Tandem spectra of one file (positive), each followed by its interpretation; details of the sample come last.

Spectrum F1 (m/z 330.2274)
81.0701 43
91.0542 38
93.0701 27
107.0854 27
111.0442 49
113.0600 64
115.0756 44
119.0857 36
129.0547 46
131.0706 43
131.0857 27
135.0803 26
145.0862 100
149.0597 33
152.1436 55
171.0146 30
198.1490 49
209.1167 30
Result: Ion formula C17H32NO5+; adduct and structure open. RT = 408 s.
Peaks:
81.0701 = C6H9+
91.0542 = C7H7+
93.0701 = C7H9+
107.0854 = C8H11+
111.0442 = C6H7O2+
113.0600 = C6H9O2+
115.0756 = C6H11O2+
119.0857 = C9H11+
129.0547 = C6H9O3+
131.0706 = C6H11O3+
131.0857 = C10H11+
135.0803 = C9H11O+
145.0862 = C7H13O3+
149.0597 = C9H9O2+
152.1436 = C10H18N+
198.1490 = C11H20NO2+

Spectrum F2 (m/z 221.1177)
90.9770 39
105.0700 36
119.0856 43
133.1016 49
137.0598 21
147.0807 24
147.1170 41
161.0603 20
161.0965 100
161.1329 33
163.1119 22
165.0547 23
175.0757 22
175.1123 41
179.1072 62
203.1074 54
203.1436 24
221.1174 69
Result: Ion formula C13H17O3+; adduct and structure open. RT = 397 s.
Peaks:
105.0700 = C8H9+
119.0856 = C9H11+
133.1016 = C10H13+
137.0598 = C8H9O2+
147.0807 = C10H11O+
147.1170 = C11H15+
161.0603 = C10H9O2+
161.0965 = C11H13O+
163.1119 = C11H15O+
165.0547 = C9H9O3+
175.0757 = C11H11O2+
175.1123 = C12H15O+
179.1072 = C11H15O2+
203.1074 = C13H15O2+
221.1174 = precursor

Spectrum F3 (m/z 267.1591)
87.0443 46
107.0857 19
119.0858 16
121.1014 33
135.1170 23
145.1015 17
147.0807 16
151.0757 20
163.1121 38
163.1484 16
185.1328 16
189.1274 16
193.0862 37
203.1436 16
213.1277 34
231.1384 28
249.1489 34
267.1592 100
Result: Ion formula C15H23O4+; adduct and structure open. RT = 401 s.
Peaks:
87.0443 = C4H7O2+
107.0857 = C8H11+
119.0858 = C9H11+
121.1014 = C9H13+
135.1170 = C10H15+
145.1015 = C11H13+
147.0807 = C10H11O+
151.0757 = C9H11O2+
163.1121 = C11H15O+
163.1484 = C12H19+
185.1328 = C14H17+
189.1274 = C13H17O+
193.0862 = C11H13O3+
203.1436 = C14H19O+
213.1277 = C15H17O+
231.1384 = C15H19O2+
249.1489 = C15H21O3+
267.1592 = precursor

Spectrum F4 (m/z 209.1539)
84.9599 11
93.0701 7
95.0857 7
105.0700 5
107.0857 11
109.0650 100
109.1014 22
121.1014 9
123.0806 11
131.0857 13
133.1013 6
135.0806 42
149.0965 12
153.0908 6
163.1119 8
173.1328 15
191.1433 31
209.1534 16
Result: C13H21O2+; most likely C13H20O2 as [M+H]+. No structure assigned. RT = 386 s.
Peaks:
93.0701 = C7H9+
95.0857 = C7H11+
105.0700 = C8H9+
107.0857 = C8H11+
109.0650 = C7H9O+
109.1014 = C8H13+
121.1014 = C9H13+
123.0806 = C8H11O+
131.0857 = C10H11+
133.1013 = C10H13+
135.0806 = C9H11O+
149.0965 = C10H13O+
153.0908 = C9H13O2+
163.1119 = C11H15O+
173.1328 = C13H17+
191.1433 = C13H19O+
209.1534 = precursor

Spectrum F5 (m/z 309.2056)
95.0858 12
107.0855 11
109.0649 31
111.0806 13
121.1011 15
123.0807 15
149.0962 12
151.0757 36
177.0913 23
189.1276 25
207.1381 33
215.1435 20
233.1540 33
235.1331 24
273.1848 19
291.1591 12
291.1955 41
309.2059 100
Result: Tentative composition C18H29O4+. This ion alone may not settle the call. RT = 406 s.
Peaks:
95.0858 = C7H11+
107.0855 = C8H11+
109.0649 = C7H9O+
111.0806 = C7H11O+
121.1011 = C9H13+
123.0807 = C8H11O+
149.0962 = C10H13O+
151.0757 = C9H11O2+
177.0913 = C11H13O2+
189.1276 = C13H17O+
207.1381 = C13H19O2+
215.1435 = C15H19O+
233.1540 = C15H21O2+
235.1331 = C14H19O3+
273.1848 = C18H25O2+
291.1955 = C18H27O3+
309.2059 = precursor

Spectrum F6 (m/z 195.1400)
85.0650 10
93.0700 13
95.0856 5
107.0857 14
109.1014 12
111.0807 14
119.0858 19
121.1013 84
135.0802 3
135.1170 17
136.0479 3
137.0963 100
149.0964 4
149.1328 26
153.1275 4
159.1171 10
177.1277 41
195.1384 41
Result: Ion formula C12H19O2+; adduct and structure open. RT = 408 s.
Peaks:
85.0650 = C5H9O+
93.0700 = C7H9+
95.0856 = C7H11+
107.0857 = C8H11+
109.1014 = C8H13+
111.0807 = C7H11O+
119.0858 = C9H11+
121.1013 = C9H13+
135.1170 = C10H15+
137.0963 = C9H13O+
149.0964 = C10H13O+
149.1328 = C11H17+
153.1275 = C10H17O+
159.1171 = C12H15+
177.1277 = C12H17O+
195.1384 = precursor

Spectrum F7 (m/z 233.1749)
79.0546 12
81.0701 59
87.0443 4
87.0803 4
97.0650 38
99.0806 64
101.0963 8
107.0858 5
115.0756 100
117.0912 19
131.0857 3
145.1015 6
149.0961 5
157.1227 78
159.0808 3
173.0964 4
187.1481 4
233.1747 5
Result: Ion formula C12H25O4+; adduct and structure open. RT = 377 s.
Peaks:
79.0546 = C6H7+
81.0701 = C6H9+
87.0443 = C4H7O2+
87.0803 = C5H11O+
97.0650 = C6H9O+
99.0806 = C6H11O+
101.0963 = C6H13O+
107.0858 = C8H11+
115.0756 = C6H11O2+
117.0912 = C6H13O2+
145.1015 = C11H13+
149.0961 = C10H13O+
157.1227 = C9H17O2+
233.1747 = precursor

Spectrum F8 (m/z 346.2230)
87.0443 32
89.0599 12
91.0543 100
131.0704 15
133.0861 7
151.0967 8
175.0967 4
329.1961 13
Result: Ion formula C17H32NO6+; adduct and structure open. RT = 380 s.
Peaks:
87.0443 = C4H7O2+
89.0599 = C4H9O2+
91.0543 = C7H7+
131.0704 = C6H11O3+
133.0861 = C6H13O3+
151.0967 = C6H15O4+
329.1961 = C17H29O6+

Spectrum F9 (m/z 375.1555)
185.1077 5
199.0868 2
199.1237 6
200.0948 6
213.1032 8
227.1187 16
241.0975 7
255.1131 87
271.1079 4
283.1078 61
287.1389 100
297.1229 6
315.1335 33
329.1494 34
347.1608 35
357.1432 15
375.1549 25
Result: C19H23N2O6+; most likely C19H22N2O6 as [M+H]+. No structure assigned. RT = 379 s.
Peaks:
185.1077 = C12H13N2+
199.1237 = C13H15N2+
213.1032 = C13H13N2O+
227.1187 = C14H15N2O+
241.0975 = C14H13N2O2+
255.1131 = C15H15N2O2+
283.1078 = C16H15N2O3+
287.1389 = C16H19N2O3+
297.1229 = C17H17N2O3+
315.1335 = C17H19N2O4+
329.1494 = C18H21N2O4+
347.1608 = C18H23N2O5+
375.1549 = precursor
Ranked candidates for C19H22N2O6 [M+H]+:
COC(=O)CCc1c(C=O)[nH]c(C=C2NC(=O)C(CCC(=O)O)=C2C)c1C (in silico), p=0.08
Cc1c(C=O)[nH]c(Cc2[nH]c(C=O)c(C)c2CCC(=O)O)c1CCC(=O)O, p=0.04
COC(=O)CCc1c(C=C2NC(=O)C(C)=C2CCC(=O)O)[nH]c(C=O)c1C (in silico), p=0.03
COC(=O)CCC1=C(C)C(=O)NC1=Cc1[nH]c(C=O)c(C)c1CCC(=O)O (in silico), p=0.03
something else, p=0.82

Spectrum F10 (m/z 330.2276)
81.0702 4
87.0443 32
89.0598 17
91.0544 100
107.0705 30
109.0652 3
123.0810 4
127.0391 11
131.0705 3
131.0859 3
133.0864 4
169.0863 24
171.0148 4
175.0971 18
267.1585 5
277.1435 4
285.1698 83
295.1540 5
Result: Ion formula C17H32NO5+; adduct and structure open. RT = 369 s.
Peaks:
87.0443 = C4H7O2+
91.0544 = C7H7+
107.0705 = C4H11O3+
127.0391 = C6H7O3+
169.0863 = C9H13O3+
175.0971 = C8H15O4+
267.1585 = C15H23O4+
285.1698 = C15H25O5+

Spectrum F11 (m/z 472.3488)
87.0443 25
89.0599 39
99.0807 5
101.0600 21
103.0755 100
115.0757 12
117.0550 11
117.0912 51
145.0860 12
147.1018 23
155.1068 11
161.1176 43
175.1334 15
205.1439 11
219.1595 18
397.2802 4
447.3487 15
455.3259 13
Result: C22H50NO9+; most likely C22H46O9 as [M+NH4]+. No structure assigned. Likely class: Organooxygen compounds. RT = 385 s.
Peaks:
87.0443 = C4H7O2+
89.0599 = C4H9O2+
99.0807 = C6H11O+
101.0600 = C5H9O2+
103.0755 = C5H11O2+
115.0757 = C6H11O2+
117.0550 = C5H9O3+
117.0912 = C6H13O2+
145.0860 = C7H13O3+
147.1018 = C7H15O3+
155.1068 = C9H15O2+
161.1176 = C8H17O3+
175.1334 = C9H19O3+
205.1439 = C10H21O4+
219.1595 = C11H23O4+
397.2802 = C19H41O8+

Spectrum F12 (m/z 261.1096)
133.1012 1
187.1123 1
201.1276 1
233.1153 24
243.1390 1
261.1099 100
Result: Ion formula C13H18NaO4+; adduct and structure open. RT = 378 s.
Peaks:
233.1153 = C12H18NaO3+
261.1099 = precursor

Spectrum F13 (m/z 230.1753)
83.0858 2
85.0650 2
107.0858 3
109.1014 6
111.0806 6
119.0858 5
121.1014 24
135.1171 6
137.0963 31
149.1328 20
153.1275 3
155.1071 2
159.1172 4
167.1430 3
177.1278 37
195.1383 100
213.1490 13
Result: C12H24NO3+; most likely C12H20O3 as [M+NH4]+. No structure assigned. Likely class: Lactones. RT = 409 s.
Peaks:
109.1014 = C8H13+
111.0806 = C7H11O+
119.0858 = C9H11+
121.1014 = C9H13+
135.1171 = C10H15+
137.0963 = C9H13O+
149.1328 = C11H17+
177.1278 = C12H17O+
195.1383 = C12H19O2+
213.1490 = C12H21O3+

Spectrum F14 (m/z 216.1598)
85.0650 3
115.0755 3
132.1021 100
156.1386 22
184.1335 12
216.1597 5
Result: C11H22NO3+; most likely C11H21NO3 as [M+H]+. No structure assigned. Likely class: Carboxylic acids and derivatives. RT = 381 s.
Peaks:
132.1021 = C6H14NO2+
156.1386 = C9H18NO+
184.1335 = C10H18NO2+
216.1597 = precursor

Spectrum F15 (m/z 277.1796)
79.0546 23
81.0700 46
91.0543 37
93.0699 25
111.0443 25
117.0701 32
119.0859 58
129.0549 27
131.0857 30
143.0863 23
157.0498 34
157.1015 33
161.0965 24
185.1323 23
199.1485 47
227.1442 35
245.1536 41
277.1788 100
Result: Ion formula C17H25O3+; adduct and structure open. RT = 408 s.
Peaks:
79.0546 = C6H7+
81.0700 = C6H9+
91.0543 = C7H7+
93.0699 = C7H9+
111.0443 = C6H7O2+
117.0701 = C9H9+
119.0859 = C9H11+
129.0549 = C6H9O3+
131.0857 = C10H11+
143.0863 = C11H11+
157.1015 = C12H13+
161.0965 = C11H13O+
185.1323 = C14H17+
199.1485 = C15H19+
227.1442 = C16H19O+
245.1536 = C16H21O2+
277.1788 = precursor

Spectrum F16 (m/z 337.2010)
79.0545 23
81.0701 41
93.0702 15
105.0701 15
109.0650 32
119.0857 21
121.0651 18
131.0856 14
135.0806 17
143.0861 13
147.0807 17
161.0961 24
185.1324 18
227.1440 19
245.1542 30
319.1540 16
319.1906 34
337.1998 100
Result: Ion formula C19H29O5+; adduct and structure open. RT = 403 s.
Peaks:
79.0545 = C6H7+
81.0701 = C6H9+
93.0702 = C7H9+
105.0701 = C8H9+
109.0650 = C7H9O+
119.0857 = C9H11+
121.0651 = C8H9O+
131.0856 = C10H11+
135.0806 = C9H11O+
143.0861 = C11H11+
147.0807 = C10H11O+
161.0961 = C11H13O+
185.1324 = C14H17+
227.1440 = C16H19O+
245.1542 = C16H21O2+
319.1906 = C19H27O4+
337.1998 = precursor

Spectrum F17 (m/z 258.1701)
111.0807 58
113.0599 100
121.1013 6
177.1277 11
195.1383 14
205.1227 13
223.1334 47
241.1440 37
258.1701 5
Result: Ion formula C13H24NO4+; adduct and structure open. RT = 383 s.
Peaks:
111.0807 = C7H11O+
113.0599 = C6H9O2+
121.1013 = C9H13+
177.1277 = C12H17O+
195.1383 = C12H19O2+
205.1227 = C13H17O2+
223.1334 = C13H19O3+
241.1440 = C13H21O4+
258.1701 = precursor

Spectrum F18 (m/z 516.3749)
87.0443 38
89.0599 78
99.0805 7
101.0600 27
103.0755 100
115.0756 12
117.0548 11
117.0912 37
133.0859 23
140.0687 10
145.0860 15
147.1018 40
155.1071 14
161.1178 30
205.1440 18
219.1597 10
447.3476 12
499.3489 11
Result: C24H54NO10+; most likely C24H50O10 as [M+NH4]+. No structure assigned. RT = 391 s.
Peaks:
87.0443 = C4H7O2+
89.0599 = C4H9O2+
99.0805 = C6H11O+
101.0600 = C5H9O2+
103.0755 = C5H11O2+
115.0756 = C6H11O2+
117.0548 = C5H9O3+
117.0912 = C6H13O2+
133.0859 = C6H13O3+
145.0860 = C7H13O3+
147.1018 = C7H15O3+
155.1071 = C9H15O2+
161.1178 = C8H17O3+
205.1440 = C10H21O4+
219.1597 = C11H23O4+
499.3489 = C24H51O10+

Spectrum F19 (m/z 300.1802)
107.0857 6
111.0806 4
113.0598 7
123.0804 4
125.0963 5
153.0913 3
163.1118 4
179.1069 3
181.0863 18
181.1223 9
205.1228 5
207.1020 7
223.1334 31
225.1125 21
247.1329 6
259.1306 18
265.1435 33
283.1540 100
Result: C15H26NO5+; most likely C15H22O5 as [M+NH4]+. No structure assigned. RT = 395 s.
Peaks:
107.0857 = C8H11+
111.0806 = C7H11O+
113.0598 = C6H9O2+
123.0804 = C8H11O+
125.0963 = C8H13O+
181.0863 = C10H13O3+
181.1223 = C11H17O2+
205.1228 = C13H17O2+
207.1020 = C12H15O3+
223.1334 = C13H19O3+
225.1125 = C12H17O4+
247.1329 = C15H19O3+
265.1435 = C15H21O4+
283.1540 = C15H23O5+

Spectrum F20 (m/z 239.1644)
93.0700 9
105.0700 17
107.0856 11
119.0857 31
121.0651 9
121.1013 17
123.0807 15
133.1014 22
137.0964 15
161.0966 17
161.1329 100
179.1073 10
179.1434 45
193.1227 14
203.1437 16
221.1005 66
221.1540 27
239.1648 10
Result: Ion formula C14H23O3+; adduct and structure open. RT = 402 s.
Peaks:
93.0700 = C7H9+
105.0700 = C8H9+
107.0856 = C8H11+
119.0857 = C9H11+
121.0651 = C8H9O+
121.1013 = C9H13+
123.0807 = C8H11O+
133.1014 = C10H13+
137.0964 = C9H13O+
161.0966 = C11H13O+
161.1329 = C12H17+
179.1073 = C11H15O2+
179.1434 = C12H19O+
193.1227 = C12H17O2+
203.1437 = C14H19O+
221.1540 = C14H21O2+
239.1648 = precursor

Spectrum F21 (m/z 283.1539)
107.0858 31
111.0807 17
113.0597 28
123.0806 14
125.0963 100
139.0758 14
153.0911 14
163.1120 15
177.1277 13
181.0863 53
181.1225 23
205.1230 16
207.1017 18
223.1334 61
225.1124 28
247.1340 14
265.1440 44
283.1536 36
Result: Ion formula C15H23O5+; adduct and structure open. May be an in-source fragment of F19. RT = 395 s.
Peaks:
107.0858 = C8H11+
111.0807 = C7H11O+
113.0597 = C6H9O2+
123.0806 = C8H11O+
125.0963 = C8H13O+
139.0758 = C8H11O2+
153.0911 = C9H13O2+
163.1120 = C11H15O+
177.1277 = C12H17O+
181.0863 = C10H13O3+
181.1225 = C11H17O2+
205.1230 = C13H17O2+
207.1017 = C12H15O3+
223.1334 = C13H19O3+
225.1124 = C12H17O4+
247.1340 = C15H19O3+
265.1440 = C15H21O4+
283.1536 = precursor

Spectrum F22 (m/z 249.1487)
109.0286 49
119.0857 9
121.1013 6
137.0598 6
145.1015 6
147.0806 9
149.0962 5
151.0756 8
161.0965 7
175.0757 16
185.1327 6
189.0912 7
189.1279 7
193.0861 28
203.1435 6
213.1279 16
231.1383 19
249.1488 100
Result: C15H21O3+; most likely C15H20O3 as [M+H]+. No structure assigned. RT = 393 s.
Peaks:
109.0286 = C6H5O2+
119.0857 = C9H11+
121.1013 = C9H13+
137.0598 = C8H9O2+
145.1015 = C11H13+
147.0806 = C10H11O+
149.0962 = C10H13O+
151.0756 = C9H11O2+
161.0965 = C11H13O+
175.0757 = C11H11O2+
185.1327 = C14H17+
189.0912 = C12H13O2+
189.1279 = C13H17O+
193.0861 = C11H13O3+
203.1435 = C14H19O+
213.1279 = C15H17O+
231.1383 = C15H19O2+
249.1488 = precursor

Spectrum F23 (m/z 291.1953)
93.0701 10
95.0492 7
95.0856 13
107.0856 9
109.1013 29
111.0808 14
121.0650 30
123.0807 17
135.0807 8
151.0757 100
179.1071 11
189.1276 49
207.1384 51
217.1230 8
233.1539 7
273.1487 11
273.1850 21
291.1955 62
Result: Ion formula C18H27O3+; adduct and structure open. RT = 388 s.
Peaks:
93.0701 = C7H9+
95.0492 = C6H7O+
95.0856 = C7H11+
107.0856 = C8H11+
109.1013 = C8H13+
111.0808 = C7H11O+
121.0650 = C8H9O+
123.0807 = C8H11O+
135.0807 = C9H11O+
151.0757 = C9H11O2+
179.1071 = C11H15O2+
189.1276 = C13H17O+
207.1384 = C13H19O2+
217.1230 = C14H17O2+
233.1539 = C15H21O2+
273.1850 = C18H25O2+
291.1955 = precursor

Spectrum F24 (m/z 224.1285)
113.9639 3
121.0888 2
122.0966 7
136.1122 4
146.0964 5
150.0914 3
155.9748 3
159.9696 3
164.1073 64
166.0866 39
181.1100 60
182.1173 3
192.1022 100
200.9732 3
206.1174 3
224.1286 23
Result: Ion formula C12H18NO3+; adduct and structure open. RT = 409 s.
Peaks:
122.0966 = C8H12N+
146.0964 = C10H12N+
164.1073 = C10H14NO+
166.0866 = C9H12NO2+
181.1100 = C10H15NO2+•
192.1022 = C11H14NO2+
224.1286 = precursor

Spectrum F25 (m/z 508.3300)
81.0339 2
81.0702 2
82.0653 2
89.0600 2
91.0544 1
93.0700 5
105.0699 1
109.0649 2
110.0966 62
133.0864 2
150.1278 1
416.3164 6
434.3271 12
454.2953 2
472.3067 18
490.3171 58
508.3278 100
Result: C28H46NO7+; most likely C28H45NO7 as [M+H]+. No structure assigned. RT = 374 s.
Peaks:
93.0700 = C7H9+
110.0966 = C7H12N+
416.3164 = C26H42NO3+
434.3271 = C26H44NO4+
472.3067 = C28H42NO5+
490.3171 = C28H44NO6+
508.3278 = precursor

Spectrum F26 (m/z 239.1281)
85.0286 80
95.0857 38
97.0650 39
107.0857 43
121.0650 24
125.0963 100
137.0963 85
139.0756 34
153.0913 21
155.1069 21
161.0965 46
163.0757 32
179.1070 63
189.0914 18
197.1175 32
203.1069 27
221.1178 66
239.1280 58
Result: Ion formula C13H19O4+; adduct and structure open. RT = 369 s.
Peaks:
85.0286 = C4H5O2+
95.0857 = C7H11+
97.0650 = C6H9O+
107.0857 = C8H11+
121.0650 = C8H9O+
125.0963 = C8H13O+
137.0963 = C9H13O+
139.0756 = C8H11O2+
153.0913 = C9H13O2+
155.1069 = C9H15O2+
161.0965 = C11H13O+
163.0757 = C10H11O2+
179.1070 = C11H15O2+
189.0914 = C12H13O2+
197.1175 = C11H17O3+
203.1069 = C13H15O2+
221.1178 = C13H17O3+
239.1280 = precursor

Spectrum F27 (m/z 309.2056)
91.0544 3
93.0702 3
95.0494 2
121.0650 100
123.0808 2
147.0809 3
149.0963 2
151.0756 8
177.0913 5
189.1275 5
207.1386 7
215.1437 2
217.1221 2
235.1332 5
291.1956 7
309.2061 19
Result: Tentative composition C18H29O4+. RT = 378 s.
Peaks:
121.0650 = C8H9O+
151.0756 = C9H11O2+
177.0913 = C11H13O2+
189.1275 = C13H17O+
207.1386 = C13H19O2+
235.1332 = C14H19O3+
291.1956 = C18H27O3+
309.2061 = precursor

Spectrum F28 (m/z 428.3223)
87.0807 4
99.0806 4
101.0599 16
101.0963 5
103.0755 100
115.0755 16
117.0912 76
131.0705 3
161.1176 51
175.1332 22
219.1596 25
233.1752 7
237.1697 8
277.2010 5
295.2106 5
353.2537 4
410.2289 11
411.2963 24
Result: C20H46NO8+; most likely C20H42O8 as [M+NH4]+. No structure assigned. Likely class: Glycerolipids. RT = 381 s.
Peaks:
87.0807 = C5H11O+
101.0599 = C5H9O2+
101.0963 = C6H13O+
103.0755 = C5H11O2+
115.0755 = C6H11O2+
117.0912 = C6H13O2+
161.1176 = C8H17O3+
175.1332 = C9H19O3+
219.1596 = C11H23O4+
233.1752 = C12H25O4+
237.1697 = C11H25O5+
295.2106 = C14H31O6+
353.2537 = C17H37O7+
411.2963 = C20H43O8+

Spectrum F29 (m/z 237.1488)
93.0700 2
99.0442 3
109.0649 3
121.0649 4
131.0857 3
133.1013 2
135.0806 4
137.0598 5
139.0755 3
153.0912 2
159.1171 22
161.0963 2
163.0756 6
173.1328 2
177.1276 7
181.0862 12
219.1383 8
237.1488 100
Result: Ion formula C14H21O3+; adduct and structure open. RT = 396 s.
Peaks:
93.0700 = C7H9+
99.0442 = C5H7O2+
109.0649 = C7H9O+
121.0649 = C8H9O+
131.0857 = C10H11+
133.1013 = C10H13+
135.0806 = C9H11O+
137.0598 = C8H9O2+
139.0755 = C8H11O2+
153.0912 = C9H13O2+
159.1171 = C12H15+
161.0963 = C11H13O+
163.0756 = C10H11O2+
173.1328 = C13H17+
177.1276 = C12H17O+
181.0862 = C10H13O3+
219.1383 = C14H19O2+
237.1488 = precursor

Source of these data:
Organism or sample type: Pseudo-nitzschia delicatissima
Acquired on: Q-Exactive
Sample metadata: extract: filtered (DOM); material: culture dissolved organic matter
Data set: Pseudonitzschia Metabolomes
Tags: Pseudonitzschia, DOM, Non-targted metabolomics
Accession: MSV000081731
